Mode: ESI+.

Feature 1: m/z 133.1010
77.0390 (11, C6H5+ (C4H8 lost)), 79.0525 (8), 91.0541 (18, C7H7+ (C3H6 lost)), 92.0583 (4), 93.0698 (5, C7H9+ (C3H4 lost)), 95.0493 (7), 103.0545 (19, C8H7+ (C2H6 lost)), 104.0594 (7), 105.0436 (24), 105.0698 (100, C8H9+ (C2H4 lost)), 106.0466 (4), 106.0743 (8), 115.0551 (22), 117.0709 (15), 119.0354 (6)
Composition C10H13+; not identified further. Estimated probability 0.99. Eluted at 4.9 min.

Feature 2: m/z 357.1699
103.0548 (9, C8H7+), 105.0696 (16, C8H9+), 118.0408 (21, C8H6O+•), 119.0478 (8), 124.0518 (10, C7H8O2+•), 131.0518 (8), 133.0646 (45, C9H9O+), 135.0798 (11, C9H11O+), 137.0587 (11, C8H9O2+), 147.0434 (14, C9H7O2+), 149.0582 (7), 150.0680 (20, C9H10O2+•), 151.0754 (24, C9H11O2+), 161.0586 (16, C10H9O2+ (C11H16O3 lost)), 165.0908 (49, C10H13O2+ (C11H12O3 lost)), 179.0695 (11, C10H11O3+ (C11H14O2 lost)), 193.0859 (100, C11H13O3+ (C10H12O2 lost)), 194.0900 (13)
Composition C21H25O5+; not identified further. Estimated probability 1.00. Eluted at 5.0 min.

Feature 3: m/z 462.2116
118.0415 (3), 124.0517 (3), 133.0654 (13, C9H9O+), 150.0685 (6), 151.0752 (2), 161.0614 (4), 163.0755 (5, C10H11O2+), 165.0904 (13, C10H13O2+), 166.1010 (2), 193.0857 (100, C11H13O3+), 194.0898 (16)
C24H32NO8+; most likely C24H28O8 as [M+NH4]+. No structure assigned. Estimated probability 0.99. Eluted at 5.0 min.
Possible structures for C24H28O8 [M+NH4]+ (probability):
0.41 C=CCc1cc(OC)c(OC(C)C(OC(C)=O)c2cc(OC)c3c(c2)OCO3)c(OC)c1
0.59 none of these

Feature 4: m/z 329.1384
103.0544 (33, C8H7+), 107.0486 (18, C7H7O+), 131.0490 (25, C9H7O+ (C10H14O4 lost)), 135.0791 (17), 137.0592 (53, C8H9O2+ (C11H12O3 lost)), 146.0724 (28, C10H10O+•), 147.0426 (42), 148.0514 (28, C9H8O2+•), 151.0398 (23, C8H7O3+ (C11H14O2 lost)), 151.0753 (100, C9H11O2+ (C10H10O3 lost)), 163.0753 (37, C10H11O2+ (C9H10O3 lost)), 164.0817 (16), 165.0531 (15), 165.0906 (21, C10H13O2+ (C9H8O3 lost)), 176.0458 (40, C10H8O3+•), 177.0922 (16), 179.0703 (42, C10H11O3+ (C9H10O2 lost)), 203.1067 (19, C13H15O2+ (C6H6O3 lost))
Composition C19H21O5+; not identified further. Estimated probability 0.97. Eluted at 5.0 min.

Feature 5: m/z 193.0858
79.0550 (33, C6H7+ (C5H6O3 lost)), 90.0461 (45, C7H6+•), 91.0548 (63, C7H7+ (C4H6O3 lost)), 103.0542 (56, C8H7+ (C3H6O3 lost)), 105.0447 (57), 105.0707 (26, C8H9+ (C3H4O3 lost)), 107.0490 (95, C7H7O+ (C4H6O2 lost)), 109.0280 (29, C6H5O2+ (C5H8O lost)), 118.0414 (100, C8H6O+•), 119.0487 (51, C8H7O+ (C3H6O2 lost)), 120.0556 (24), 121.0635 (83), 122.0718 (24, C8H10O+•), 133.0664 (82), 134.0707 (22), 135.0434 (81, C8H7O2+ (C3H6O lost)), 149.0594 (31, C9H9O2+ (C2H4O lost)), 150.0677 (41, C9H10O2+•)
Composition C11H13O3+; not identified further. Estimated probability 0.99. Eluted at 5.0 min.
Possible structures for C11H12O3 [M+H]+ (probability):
0.15 2-(3,4-dimethoxyphenyl)prop-2-enal, C=C(C=O)c1ccc(OC)c(OC)c1
0.85 none of these

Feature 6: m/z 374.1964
105.0690 (6, C8H9+), 118.0413 (9), 124.0514 (6), 133.0650 (20, C9H9O+), 135.0809 (4, C9H11O+), 137.0596 (4), 150.0674 (9), 151.0745 (9, C9H11O2+), 161.0599 (7, C10H9O2+), 163.0766 (4), 164.0811 (4), 165.0903 (26, C10H13O2+), 166.0944 (4), 175.0753 (14, C11H11O2+ (C10H17NO3 lost)), 189.0909 (4, C12H13O2+ (C9H15NO3 lost)), 193.0859 (100, C11H13O3+ (C10H15NO2 lost)), 194.0900 (10), 313.1434 (4, C19H21O4+ (C2H7NO lost))
C21H28NO5+; most likely C21H24O5 as [M+NH4]+. No structure assigned. Estimated probability 0.96. Eluted at 5.0 min.

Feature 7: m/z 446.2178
105.0693 (3), 118.0415 (4), 124.0516 (4), 133.0648 (12, C9H9O+), 135.0799 (2), 137.0596 (2), 150.0670 (6), 151.0739 (3), 161.0598 (3), 163.0749 (2), 165.0912 (21, C10H13O2+), 166.0937 (2), 193.0860 (100, C11H13O3+), 194.0893 (13)
C24H32NO7+; most likely C24H28O7 as [M+NH4]+. No structure assigned. Class: Phenol esters. Estimated probability 0.99. Eluted at 5.1 min.
Possible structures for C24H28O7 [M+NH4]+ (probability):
0.14 C=CCc1cc(OC)c(OC(C)C(OC(C)=O)c2ccc(OC(C)=O)cc2)c(OC)c1 (in silico)
0.86 none of these

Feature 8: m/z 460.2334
105.0697 (2, C8H9+), 118.0411 (4), 124.0516 (2), 133.0643 (9, C9H9O+), 135.0800 (2, C9H11O+), 150.0676 (5), 161.0593 (3, C10H9O2+), 163.0752 (3, C10H11O2+), 165.0909 (14, C10H13O2+), 193.0858 (100, C11H13O3+), 194.0893 (13)
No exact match. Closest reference: Fragransin B2, COc1cc(C2OC(c3cc(OC)c(O)c(OC)c3)C(C)C2C)cc(OC)c1O ([M+CH3CN+H]+ 446.2173), shifted by +14.0157 (+CH2). 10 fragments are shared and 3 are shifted. Formula C23H30O7, [M+CH3CN+H]+. Suggests one more CH2 (methylated form or homolog). The link is tentative. Eluted at 5.1 min.

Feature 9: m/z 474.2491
118.0414 (3), 124.0518 (2), 133.0643 (8, C9H9O+), 150.0660 (5), 161.0607 (2), 163.0756 (3), 165.0909 (14, C10H13O2+), 193.0859 (100, C11H13O3+), 194.0889 (13)
C26H36NO7+; most likely C26H32O7 as [M+NH4]+. No structure assigned. Estimated probability 0.99. Eluted at 5.2 min.

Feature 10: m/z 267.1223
131.0490 (6, C9H7O+ (C5H12O4 lost)), 133.0649 (17, C9H9O+ (C5H10O4 lost)), 145.0657 (5), 147.0797 (5, C10H11O+ (C4H8O4 lost)), 149.0591 (9, C9H9O2+ (C5H10O3 lost)), 151.0751 (4), 161.0594 (53, C10H9O2+ (C4H10O3 lost)), 162.0648 (9), 163.0751 (9, C10H11O2+ (C4H8O3 lost)), 175.0758 (8, C11H11O2+ (C3H8O3 lost)), 176.0831 (100, C11H12O2+•), 177.0541 (27, C10H9O3+ (C4H10O2 lost)), 177.0880 (15), 178.0579 (3), 181.0856 (4, C10H13O3+ (C4H6O2 lost)), 191.0708 (3), 192.0777 (12, C11H12O3+•), 207.1013 (24, C12H15O3+ (C2H4O2 lost))
C14H19O5+; most likely C14H18O5 as [M+H]+. No structure assigned. Estimated probability 0.99. Eluted at 5.2 min.
Possible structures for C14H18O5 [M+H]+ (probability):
0.46 3',4',5'-Trimethoxycinnamyl alcohol acetate, COc1cc(C=CCOC(C)=O)cc(OC)c1OC
0.05 1-(3,4,5-trimethoxyphenyl)prop-2-enyl acetate, C=CC(OC(C)=O)c1cc(OC)c(OC)c(OC)c1
0.49 none of these

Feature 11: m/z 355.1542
105.0704 (47, C8H9+), 133.0650 (100, C9H9O+), 137.0592 (19, C8H9O2+), 141.0684 (32), 151.0762 (17), 158.0723 (15, C11H10O+•), 161.0592 (86, C10H9O2+ (C11H14O3 lost)), 165.0907 (19, C10H13O2+ (C11H10O3 lost)), 167.0695 (25, C9H11O3+ (C12H12O2 lost)), 169.0651 (22, C12H9O+ (C9H14O4 lost)), 173.0967 (28, C12H13O+ (C9H10O4 lost)), 175.0772 (15), 178.0630 (21, C10H10O3+•), 186.0675 (57, C12H10O2+•), 193.0859 (54, C11H13O3+ (C10H10O2 lost)), 194.0925 (28), 201.0909 (60, C13H13O2+ (C8H10O3 lost)), 248.0820 (14, C17H12O2+•)
Composition C21H23O5+; not identified further. Estimated probability 0.97. Eluted at 5.2 min.

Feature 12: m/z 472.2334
105.0707 (2), 118.0412 (4), 124.0519 (4), 133.0643 (9, C9H9O+), 135.0789 (2), 150.0674 (6), 161.0604 (4), 165.0912 (15, C10H13O2+), 193.0859 (100, C11H13O3+), 194.0887 (16)
Composition C26H34NO7+; not identified further. Estimated probability 0.94. Eluted at 5.3 min.

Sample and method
Source given for the study: food metagenome
Mass spectrometer: maXis
This injection: material: Nutmeg_dried; extract: ethanol-water (19:1); method: C18 reverse phase UHPLC, ESI positive, Bruker maXis impact HD; food category: food_source_plant; setting: solid material, frozen
Title: GFOP - Food - Beverage - Data set 1
Tags: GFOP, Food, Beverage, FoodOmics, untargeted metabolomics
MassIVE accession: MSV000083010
